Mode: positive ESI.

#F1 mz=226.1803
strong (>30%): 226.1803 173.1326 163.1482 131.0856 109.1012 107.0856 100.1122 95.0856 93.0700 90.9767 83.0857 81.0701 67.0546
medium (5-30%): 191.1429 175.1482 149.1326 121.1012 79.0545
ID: Ion formula C13H24NO2+; adduct and structure open. RT 399 s.
Fragment ions: 226.1803 C13H24NO2+ (precursor); 191.1429 C13H19O+ (loss of H2O + NH3); 173.1326 C13H17+ (loss of 2 H2O + NH3); 163.1482 C12H19+ (loss of CH5NO2); 149.1326 C11H17+ (loss of C2H7NO2); 131.0856 C10H11+ (loss of C3H13NO2); 121.1012 C9H13+ (loss of C4H11NO2); 109.1012 C8H13+ (loss of C5H11NO2); 107.0856 C8H11+ (loss of C5H13NO2); 100.1122 C6H14N+ (loss of C7H10O2); 95.0856 C7H11+ (loss of C6H13NO2); 93.0700 C7H9+ (loss of C6H15NO2); 83.0857 C6H11+ (loss of C7H13NO2); 81.0701 C6H9+ (loss of C7H15NO2); 79.0545 C6H7+ (loss of C7H17NO2); 67.0546 C5H7+ (loss of C8H17NO2)

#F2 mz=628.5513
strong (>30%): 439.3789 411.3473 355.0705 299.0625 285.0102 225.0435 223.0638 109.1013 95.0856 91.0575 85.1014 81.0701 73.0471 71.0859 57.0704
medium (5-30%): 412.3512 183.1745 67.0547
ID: [M+NH4]+ of TG 34:0, C37H70O6 (rule-based lipid annotation). RT 426 s.
Fragment ions: 439.3789 C27H51O4+ (loss of C10H23NO2); 411.3473 C25H47O4+; 183.1745 C12H23O+; 109.1013 C8H13+; 95.0856 C7H11+; 85.1014 C6H13+; 81.0701 C6H9+; 71.0859 C5H11+; 67.0547 C5H7+; 57.0704 C4H9+

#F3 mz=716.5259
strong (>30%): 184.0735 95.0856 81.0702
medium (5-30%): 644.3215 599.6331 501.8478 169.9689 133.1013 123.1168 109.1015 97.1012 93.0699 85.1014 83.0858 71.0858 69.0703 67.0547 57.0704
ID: Ion formula C39H75NO8P+; adduct and structure open. Likely class: Glycerophospholipids. RT 430 s.
Fragment ions: 184.0735 C5H15NO4P+; 133.1013 C10H13+; 123.1168 C9H15+; 109.1015 C8H13+; 97.1012 C7H13+; 95.0856 C7H11+; 93.0699 C7H9+; 85.1014 C6H13+; 83.0858 C6H11+; 81.0702 C6H9+; 71.0858 C5H11+; 69.0703 C5H9+; 67.0547 C5H7+; 57.0704 C4H9+

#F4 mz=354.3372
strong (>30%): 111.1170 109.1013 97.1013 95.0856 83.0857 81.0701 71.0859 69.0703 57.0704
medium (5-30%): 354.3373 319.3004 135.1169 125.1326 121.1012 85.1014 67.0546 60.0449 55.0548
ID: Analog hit: FA 22:1 amide | [M+H]+ | delta +15.9949 | +O. That gives C22H43NO2 ([M+H]+). Treat the relationship as a lead only. RT 383 s.
Fragment ions: 354.3373 C22H44NO2+ (precursor); 319.3004 C22H39O+ (loss of H2O + NH3); 135.1169 C10H15+; 125.1326 C9H17+; 121.1012 C9H13+; 111.1170 C8H15+; 109.1013 C8H13+; 97.1013 C7H13+; 95.0856 C7H11+; 85.1014 C6H13+; 83.0857 C6H11+; 81.0701 C6H9+; 71.0859 C5H11+; 69.0703 C5H9+; 67.0546 C5H7+; 57.0704 C4H9+; 55.0548 C4H7+

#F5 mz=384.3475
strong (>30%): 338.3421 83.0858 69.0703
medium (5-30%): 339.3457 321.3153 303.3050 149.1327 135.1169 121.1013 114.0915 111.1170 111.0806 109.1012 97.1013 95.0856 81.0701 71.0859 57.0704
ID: Likely formula C23H45NO3 ([M+H]+, ion C23H46NO3+). RT 408 s.
Fragment ions: 338.3421 C22H44NO+ (loss of CH2O2); 321.3153 C22H41O+ (loss of CH5NO2); 303.3050 C22H39+ (loss of CH7NO3); 149.1327 C11H17+; 135.1169 C10H15+; 121.1013 C9H13+; 114.0915 C6H12NO+; 111.1170 C8H15+; 111.0806 C7H11O+; 109.1012 C8H13+; 97.1013 C7H13+; 95.0856 C7H11+; 83.0858 C6H11+; 81.0701 C6H9+; 71.0859 C5H11+; 69.0703 C5H9+; 57.0704 C4H9+

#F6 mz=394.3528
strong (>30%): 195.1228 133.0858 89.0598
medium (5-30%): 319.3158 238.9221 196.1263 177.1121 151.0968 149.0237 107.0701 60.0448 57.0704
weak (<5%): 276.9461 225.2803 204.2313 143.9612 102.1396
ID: Likely formula C21H44O5 ([M+NH4]+, ion C21H48NO5+). Likely class: Organooxygen compounds. RT 420 s.
Ranked candidates for C21H44O5 [M+NH4]+: 2-[2-[2-(2-tridecoxyethoxy)ethoxy]ethoxy]ethanol, CCCCCCCCCCCCCOCCOCCOCCOCCO (13%); 2-[2-[2-(2-tridecan-7-yloxyethoxy)ethoxy]ethoxy]ethanol, CCCCCCC(CCCCCC)OCCOCCOCCOCCO (6%); CCCCCCCCCCCC(C)OCCOCCOCCOCCO (in silico) (4%); something else (77%)
Fragment ions: 195.1228 C8H19O5+ (loss of C13H29N); 151.0968 C6H15O4+; 107.0701 C4H11O3+; 57.0704 C4H9+

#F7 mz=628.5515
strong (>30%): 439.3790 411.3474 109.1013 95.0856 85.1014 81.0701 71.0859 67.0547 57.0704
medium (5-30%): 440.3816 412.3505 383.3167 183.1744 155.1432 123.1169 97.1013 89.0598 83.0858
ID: [M+NH4]+ of TG 34:0, C37H70O6 (rule-based lipid annotation). RT 392 s.
Fragment ions: 439.3790 C27H51O4+ (loss of C10H23NO2); 411.3474 C25H47O4+; 383.3167 C23H43O4+; 183.1744 C12H23O+; 155.1432 C10H19O+; 123.1169 C9H15+; 109.1013 C8H13+; 97.1013 C7H13+; 95.0856 C7H11+; 85.1014 C6H13+; 83.0858 C6H11+; 81.0701 C6H9+; 71.0859 C5H11+; 67.0547 C5H7+; 57.0704 C4H9+

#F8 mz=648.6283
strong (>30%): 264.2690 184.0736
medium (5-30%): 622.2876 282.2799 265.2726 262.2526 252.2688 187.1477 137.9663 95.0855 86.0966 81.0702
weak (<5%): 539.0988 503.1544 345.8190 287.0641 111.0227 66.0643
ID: [M+H]+ of Cer 18:1;O2/24:1, C42H81NO3 (rule-based lipid annotation). RT 412 s.
Fragment ions: 282.2799 C18H36NO+; 264.2690 C18H34N+; 262.2526 C18H32N+; 252.2688 C17H34N+; 187.1477 C14H19+; 95.0855 C7H11+; 81.0702 C6H9+

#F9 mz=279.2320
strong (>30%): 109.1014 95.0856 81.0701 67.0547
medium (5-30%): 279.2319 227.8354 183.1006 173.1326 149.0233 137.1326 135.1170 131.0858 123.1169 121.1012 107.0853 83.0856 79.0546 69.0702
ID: Ion formula C18H31O2+; adduct and structure open. Likely class: Fatty Acyls. RT 432 s.
Fragment ions: 279.2319 C18H31O2+ (precursor); 137.1326 C10H17+ (loss of C8H14O2); 135.1170 C10H15+ (loss of C8H16O2); 131.0858 C10H11+ (loss of C8H20O2); 123.1169 C9H15+ (loss of C9H16O2); 121.1012 C9H13+ (loss of C9H18O2); 109.1014 C8H13+ (loss of C10H18O2); 107.0853 C8H11+ (loss of C10H20O2); 95.0856 C7H11+ (loss of C11H20O2); 83.0856 C6H11+ (loss of C12H20O2); 81.0701 C6H9+ (loss of C12H22O2); 79.0546 C6H7+; 69.0702 C5H9+; 67.0547 C5H7+

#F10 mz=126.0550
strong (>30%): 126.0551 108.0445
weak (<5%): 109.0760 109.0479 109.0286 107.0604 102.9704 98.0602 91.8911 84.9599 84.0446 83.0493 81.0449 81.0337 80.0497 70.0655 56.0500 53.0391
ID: Ion formula C6H8NO2+; adduct and structure open. Likely class: Phenols. RT 397 s.
Fragment ions: 126.0551 C6H8NO2+ (precursor); 109.0286 C6H5O2+ (loss of NH3); 108.0445 C6H6NO+ (loss of H2O); 84.0446 C4H6NO+ (loss of C2H2O); 81.0337 C5H5O+ (loss of CH3NO); 80.0497 C5H6N+ (loss of CH2O2)

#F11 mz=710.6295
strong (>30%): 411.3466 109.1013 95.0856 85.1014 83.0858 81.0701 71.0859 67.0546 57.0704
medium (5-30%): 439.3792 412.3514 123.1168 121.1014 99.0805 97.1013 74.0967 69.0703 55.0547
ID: Ion formula C43H84NO6+; adduct and structure open. Likely class: Glycerolipids. RT 392 s.
Fragment ions: 439.3792 C27H51O4+; 411.3466 C25H47O4+; 123.1168 C9H15+; 121.1014 C9H13+; 109.1013 C8H13+; 99.0805 C6H11O+; 97.1013 C7H13+; 95.0856 C7H11+; 85.1014 C6H13+; 83.0858 C6H11+; 81.0701 C6H9+; 71.0859 C5H11+; 69.0703 C5H9+; 67.0546 C5H7+; 57.0704 C4H9+; 55.0547 C4H7+

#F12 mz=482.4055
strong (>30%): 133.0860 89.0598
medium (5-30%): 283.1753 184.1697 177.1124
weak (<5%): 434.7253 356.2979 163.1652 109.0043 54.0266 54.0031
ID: Ion formula C25H56NO7+; adduct and structure open. Likely class: Organooxygen compounds. RT 397 s.
Fragment ions: 283.1753 C12H27O7+ (loss of C13H29N); 184.1697 C11H22NO+

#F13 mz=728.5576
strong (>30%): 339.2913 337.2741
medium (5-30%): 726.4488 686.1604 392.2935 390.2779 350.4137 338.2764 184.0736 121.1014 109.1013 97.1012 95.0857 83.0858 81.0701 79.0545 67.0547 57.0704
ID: Ion formula C41H79NO7P+; adduct and structure open. Likely class: Glycerophospholipids. RT 423 s.
Fragment ions: 392.2935 C20H43NO4P+; 390.2779 C20H41NO4P+; 337.2741 C21H37O3+; 184.0736 C5H15NO4P+; 121.1014 C9H13+; 109.1013 C8H13+; 97.1012 C7H13+; 95.0857 C7H11+; 83.0858 C6H11+; 81.0701 C6H9+; 79.0545 C6H7+; 67.0547 C5H7+; 57.0704 C4H9+

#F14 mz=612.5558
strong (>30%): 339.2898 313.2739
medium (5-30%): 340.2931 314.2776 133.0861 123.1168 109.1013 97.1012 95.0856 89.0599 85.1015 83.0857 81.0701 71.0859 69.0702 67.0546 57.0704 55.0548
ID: Likely formula C37H70O5 ([M+NH4]+, ion C37H74NO5+). Likely class: Glycerolipids. RT 382 s.
Fragment ions: 339.2898 C21H39O3+; 313.2739 C19H37O3+; 123.1168 C9H15+; 109.1013 C8H13+; 97.1012 C7H13+; 95.0856 C7H11+; 85.1015 C6H13+; 83.0857 C6H11+; 81.0701 C6H9+; 71.0859 C5H11+; 69.0702 C5H9+; 67.0546 C5H7+; 57.0704 C4H9+; 55.0548 C4H7+

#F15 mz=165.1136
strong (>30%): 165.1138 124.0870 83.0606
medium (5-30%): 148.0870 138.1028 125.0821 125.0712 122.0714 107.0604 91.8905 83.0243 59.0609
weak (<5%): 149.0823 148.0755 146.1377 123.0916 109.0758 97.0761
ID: Ion formula C8H13N4+; adduct and structure open. RT 419 s.
Fragment ions: 165.1138 C8H13N4+ (precursor); 149.0823 C7H9N4+ (loss of CH4); 148.0870 C8H10N3+ (loss of NH3); 138.1028 C7H12N3+ (loss of HCN); 125.0821 C5H9N4+ (loss of C3H4); 124.0870 C6H10N3+ (loss of C2H3N); 123.0916 C7H11N2+ (loss of CH2N2); 122.0714 C6H8N3+ (loss of C2H5N); 109.0758 C6H9N2+ (loss of C2H4N2); 107.0604 C6H7N2+ (loss of C2H6N2); 97.0761 C5H9N2+ (loss of C3H4N2); 83.0606 C4H7N2+ (loss of C4H6N2); 59.0609 C2H7N2+ (loss of C6H6N2)

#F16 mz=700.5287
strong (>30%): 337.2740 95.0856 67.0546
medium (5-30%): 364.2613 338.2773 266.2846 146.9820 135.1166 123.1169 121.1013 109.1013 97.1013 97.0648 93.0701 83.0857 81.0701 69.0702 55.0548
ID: Ion formula C39H75NO7P+; adduct and structure open. Likely class: Glycerophospholipids. RT 405 s.
Fragment ions: 364.2613 C18H39NO4P+; 337.2740 C21H37O3+; 266.2846 C18H36N+; 135.1166 C10H15+; 123.1169 C9H15+; 121.1013 C9H13+; 109.1013 C8H13+; 97.1013 C7H13+; 97.0648 C6H9O+; 95.0856 C7H11+; 93.0701 C7H9+; 83.0857 C6H11+; 81.0701 C6H9+; 69.0702 C5H9+; 67.0546 C5H7+; 55.0548 C4H7+

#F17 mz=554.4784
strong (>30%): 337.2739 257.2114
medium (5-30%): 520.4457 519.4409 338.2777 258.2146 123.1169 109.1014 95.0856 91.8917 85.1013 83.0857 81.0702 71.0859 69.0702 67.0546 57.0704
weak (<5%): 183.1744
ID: Level 3: DG 12:0_18:2 | C33H60O5 | [M+NH4]+. RT 408 s.
Fragment ions: 519.4409 C33H59O4+ (loss of H2O + NH3); 337.2739 C21H37O3+; 257.2114 C15H29O3+; 183.1744 C12H23O+; 123.1169 C9H15+; 109.1014 C8H13+; 95.0856 C7H11+; 85.1013 C6H13+; 83.0857 C6H11+; 81.0702 C6H9+; 71.0859 C5H11+; 69.0702 C5H9+; 67.0546 C5H7+; 57.0704 C4H9+

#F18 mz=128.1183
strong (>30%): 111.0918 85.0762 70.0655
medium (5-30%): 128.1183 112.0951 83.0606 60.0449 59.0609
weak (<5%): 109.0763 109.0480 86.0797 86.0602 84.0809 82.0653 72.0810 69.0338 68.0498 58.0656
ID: Ion formula C6H14N3+; adduct and structure open. RT 418 s.
Ranked candidates for C6H13N3 [M+H]+: 2-(2-methyl-4,5-dihydroimidazol-1-yl)ethanamine, CC1=NCCN1CCN (10%); something else (90%)
Fragment ions: 128.1183 C6H14N3+ (precursor); 111.0918 C6H11N2+ (loss of NH3); 85.0762 C4H9N2+ (loss of C2H5N); 83.0606 C4H7N2+ (loss of C2H7N); 70.0655 C4H8N+ (loss of C2H6N2); 59.0609 C2H7N2+ (loss of C4H7N)

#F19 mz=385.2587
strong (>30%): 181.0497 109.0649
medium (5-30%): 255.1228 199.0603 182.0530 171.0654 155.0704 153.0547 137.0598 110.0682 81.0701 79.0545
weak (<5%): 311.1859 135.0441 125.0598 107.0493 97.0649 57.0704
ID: Likely formula C21H36O6 ([M+H]+, ion C21H37O6+). RT 380 s.
Ranked candidates for C21H36O6 [M+H]+: tributyl cyclohexane-1,2,3-tricarboxylate, CCCCOC(=O)C1CCCC(C(=O)OCCCC)C1C(=O)OCCCC (22%); tributyl cyclohexane-1,2,4-tricarboxylate, CCCCOC(=O)C1CCC(C(=O)OCCCC)C(C(=O)OCCCC)C1 (15%); tris(2-methylpropyl) cyclohexane-1,2,3-tricarboxylate, CC(C)COC(=O)C1CCCC(C(=O)OCC(C)C)C1C(=O)OCC(C)C (9%); tributyl cyclohexane-1,3,5-tricarboxylate, CCCCOC(=O)C1CC(C(=O)OCCCC)CC(C(=O)OCCCC)C1 (6%); tris(2-methylpropyl) cyclohexane-1,2,4-tricarboxylate, CC(C)COC(=O)C1CCC(C(=O)OCC(C)C)C(C(=O)OCC(C)C)C1 (6%); something else (42%)
Fragment ions: 255.1228 C13H19O5+ (loss of C8H18O); 199.0603 C9H11O5+ (loss of C12H26O); 181.0497 C9H9O4+; 171.0654 C8H11O4+; 155.0704 C8H11O3+; 153.0547 C8H9O3+; 137.0598 C8H9O2+; 125.0598 C7H9O2+; 109.0649 C7H9O+; 81.0701 C6H9+; 79.0545 C6H7+

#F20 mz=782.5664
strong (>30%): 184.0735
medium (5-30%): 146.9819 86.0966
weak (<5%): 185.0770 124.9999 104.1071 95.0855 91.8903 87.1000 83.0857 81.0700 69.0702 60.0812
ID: Ion formula C42H82NNaO8P+; adduct and structure open. Likely class: Glycerophospholipids. RT 392 s.
Fragment ions: 146.9819 C2H5NaO4P+; 86.0966 C5H12N+

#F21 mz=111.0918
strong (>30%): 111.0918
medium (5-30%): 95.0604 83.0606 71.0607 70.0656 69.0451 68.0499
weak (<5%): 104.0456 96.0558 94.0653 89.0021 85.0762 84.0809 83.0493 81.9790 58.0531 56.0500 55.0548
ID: Ion formula C6H11N2+; adduct and structure open. RT 423 s.
Fragment ions: 111.0918 C6H11N2+ (precursor); 95.0604 C5H7N2+ (loss of CH4); 94.0653 C6H8N+ (loss of NH3); 85.0762 C4H9N2+ (loss of C2H2); 84.0809 C5H10N+ (loss of HCN); 83.0606 C4H7N2+ (loss of C2H4); 71.0607 C3H7N2+ (loss of C3H4); 70.0656 C4H8N+ (loss of C2H3N); 69.0451 C3H5N2+ (loss of C3H6); 68.0499 C4H6N+ (loss of C2H5N); 56.0500 C3H6N+ (loss of C3H5N); 55.0548 C4H7+ (loss of C2H4N2)

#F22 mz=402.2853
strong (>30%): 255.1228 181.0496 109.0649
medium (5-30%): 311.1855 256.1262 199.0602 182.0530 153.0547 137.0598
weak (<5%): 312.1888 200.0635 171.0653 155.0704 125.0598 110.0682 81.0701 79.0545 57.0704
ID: Likely formula C21H36O6 ([M+NH4]+, ion C21H40NO6+). RT 380 s.
Ranked candidates for C21H36O6 [M+NH4]+: tributyl cyclohexane-1,2,4-tricarboxylate, CCCCOC(=O)C1CCC(C(=O)OCCCC)C(C(=O)OCCCC)C1 (22%); tributyl cyclohexane-1,2,3-tricarboxylate, CCCCOC(=O)C1CCCC(C(=O)OCCCC)C1C(=O)OCCCC (13%); tributyl cyclohexane-1,3,5-tricarboxylate, CCCCOC(=O)C1CC(C(=O)OCCCC)CC(C(=O)OCCCC)C1 (11%); tris(2-methylpropyl) cyclohexane-1,2,3-tricarboxylate, CC(C)COC(=O)C1CCCC(C(=O)OCC(C)C)C1C(=O)OCC(C)C (9%); tris(2-methylpropyl) cyclohexane-1,3,5-tricarboxylate, CC(C)COC(=O)C1CC(C(=O)OCC(C)C)CC(C(=O)OCC(C)C)C1 (7%); something else (38%)
Fragment ions: 199.0602 C9H11O5+; 181.0496 C9H9O4+; 153.0547 C8H9O3+; 137.0598 C8H9O2+; 109.0649 C7H9O+

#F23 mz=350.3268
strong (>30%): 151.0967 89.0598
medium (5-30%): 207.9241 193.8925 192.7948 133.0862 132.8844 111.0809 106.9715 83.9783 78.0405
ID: Likely formula C19H40O4 ([M+NH4]+, ion C19H44NO4+). Likely class: Organooxygen compounds. RT 425 s.
Ranked candidates for C19H40O4 [M+NH4]+: 2-[2-(2-tridecoxyethoxy)ethoxy]ethanol, CCCCCCCCCCCCCOCCOCCOCCO (50%); 2-[2-(2-tridecan-2-yloxyethoxy)ethoxy]ethanol, CCCCCCCCCCCC(C)OCCOCCOCCO (9%); something else (41%)
Fragment ions: 151.0967 C6H15O4+ (loss of C13H29N); 111.0809 C7H11O+

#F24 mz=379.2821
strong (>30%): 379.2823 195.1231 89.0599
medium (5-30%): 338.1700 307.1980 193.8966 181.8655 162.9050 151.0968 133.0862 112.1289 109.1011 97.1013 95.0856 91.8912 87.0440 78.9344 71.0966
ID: Likely formula C21H40O4 ([M+Na]+, ion C21H40NaO4+). RT 388 s.
Fragment ions: 379.2823 C21H40NaO4+ (precursor); 151.0968 C6H15O4+; 109.1011 C8H13+; 97.1013 C7H13+; 95.0856 C7H11+; 87.0440 C4H7O2+

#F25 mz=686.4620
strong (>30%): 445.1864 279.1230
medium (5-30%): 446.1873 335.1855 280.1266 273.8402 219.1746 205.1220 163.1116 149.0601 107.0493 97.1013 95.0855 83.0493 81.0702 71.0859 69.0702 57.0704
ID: Likely formula C40H60O8 ([M+NH4]+, ion C40H64NO8+). RT 419 s.
Ranked candidates for C40H60O8 [M+NH4]+: CC(C)(C)c1cc(CCC(=O)OCC2(COC(=O)CCc3cc(C(C)(C)C)c(O)c(C(C)(C)C)c3)COCOC2)cc(C(C)(C)C)c1O (in silico) (19%); CC(COC=O)(COC(=O)CCc1cc(C(C)(C)C)c(O)c(C(C)(C)C)c1)COC(=O)CCc1cc(C(C)(C)C)c(O)c(C(C)(C)C)c1 (5%); something else (76%)
Fragment ions: 445.1864 C24H29O8+; 335.1855 C19H27O5+; 279.1230 C15H19O5+; 219.1746 C15H23O+; 205.1220 C13H17O2+; 163.1116 C11H15O+; 149.0601 C9H9O2+; 107.0493 C7H7O+; 97.1013 C7H13+; 95.0855 C7H11+; 83.0493 C5H7O+; 81.0702 C6H9+; 71.0859 C5H11+; 69.0702 C5H9+; 57.0704 C4H9+

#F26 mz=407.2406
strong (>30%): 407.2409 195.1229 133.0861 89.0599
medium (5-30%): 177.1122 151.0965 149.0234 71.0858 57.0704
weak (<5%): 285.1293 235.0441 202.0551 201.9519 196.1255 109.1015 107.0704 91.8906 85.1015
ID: Likely formula C21H36O6 ([M+Na]+, ion C21H36NaO6+). This ion alone may not settle the call. RT 381 s.
Fragment ions: 407.2409 C21H36NaO6+ (precursor); 195.1229 C8H19O5+; 151.0965 C6H15O4+; 149.0234 C8H5O3+; 71.0858 C5H11+; 57.0704 C4H9+

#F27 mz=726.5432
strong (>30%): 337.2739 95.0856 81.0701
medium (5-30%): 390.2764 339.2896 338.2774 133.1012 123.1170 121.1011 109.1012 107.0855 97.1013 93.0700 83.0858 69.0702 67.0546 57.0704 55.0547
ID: Ion formula C41H77NO7P+; adduct and structure open. Likely class: Glycerophospholipids. RT 401 s.
Fragment ions: 390.2764 C20H41NO4P+; 339.2896 C21H39O3+; 337.2739 C21H37O3+; 133.1012 C10H13+; 123.1170 C9H15+; 121.1011 C9H13+; 109.1012 C8H13+; 107.0855 C8H11+; 97.1013 C7H13+; 95.0856 C7H11+; 93.0700 C7H9+; 83.0858 C6H11+; 81.0701 C6H9+; 69.0702 C5H9+; 67.0546 C5H7+; 57.0704 C4H9+; 55.0547 C4H7+

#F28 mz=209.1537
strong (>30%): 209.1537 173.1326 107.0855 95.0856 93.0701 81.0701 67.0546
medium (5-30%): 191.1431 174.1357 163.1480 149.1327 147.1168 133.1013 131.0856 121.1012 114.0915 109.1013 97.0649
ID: Ion formula C13H21O2+; adduct and structure open. RT 400 s.
Fragment ions: 209.1537 C13H21O2+ (precursor); 191.1431 C13H19O+ (loss of H2O); 173.1326 C13H17+ (loss of 2 H2O); 163.1480 C12H19+ (loss of CH2O2); 149.1327 C11H17+ (loss of C2H4O2); 147.1168 C11H15+ (loss of C2H6O2); 133.1013 C10H13+ (loss of C3H8O2); 131.0856 C10H11+ (loss of C3H10O2); 121.1012 C9H13+ (loss of C4H8O2); 109.1013 C8H13+ (loss of C5H8O2); 107.0855 C8H11+ (loss of C5H10O2); 97.0649 C6H9O+ (loss of C7H12O); 95.0856 C7H11+ (loss of C6H10O2); 93.0701 C7H9+ (loss of C6H12O2); 81.0701 C6H9+ (loss of C7H12O2); 67.0546 C5H7+ (loss of C8H14O2)

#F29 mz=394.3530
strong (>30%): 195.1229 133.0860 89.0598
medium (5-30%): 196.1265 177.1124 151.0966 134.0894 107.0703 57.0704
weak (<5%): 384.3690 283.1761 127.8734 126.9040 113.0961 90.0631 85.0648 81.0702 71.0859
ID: Likely formula C21H44O5 ([M+NH4]+, ion C21H48NO5+). Likely class: Organooxygen compounds. RT 384 s.
Ranked candidates for C21H44O5 [M+NH4]+: 2-[2-[2-(2-tridecoxyethoxy)ethoxy]ethoxy]ethanol, CCCCCCCCCCCCCOCCOCCOCCOCCO (13%); 2-[2-[2-(2-tridecan-7-yloxyethoxy)ethoxy]ethoxy]ethanol, CCCCCCC(CCCCCC)OCCOCCOCCOCCO (6%); CCCCCCCCCCCC(C)OCCOCCOCCOCCO (in silico) (4%); something else (77%)
Fragment ions: 195.1229 C8H19O5+ (loss of C13H29N); 151.0966 C6H15O4+; 107.0703 C4H11O3+; 71.0859 C5H11+; 57.0704 C4H9+

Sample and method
Species: Homo sapiens
Instrument: Q Exactive
Material: human milk
Keywords: Human milk, Breastmilk
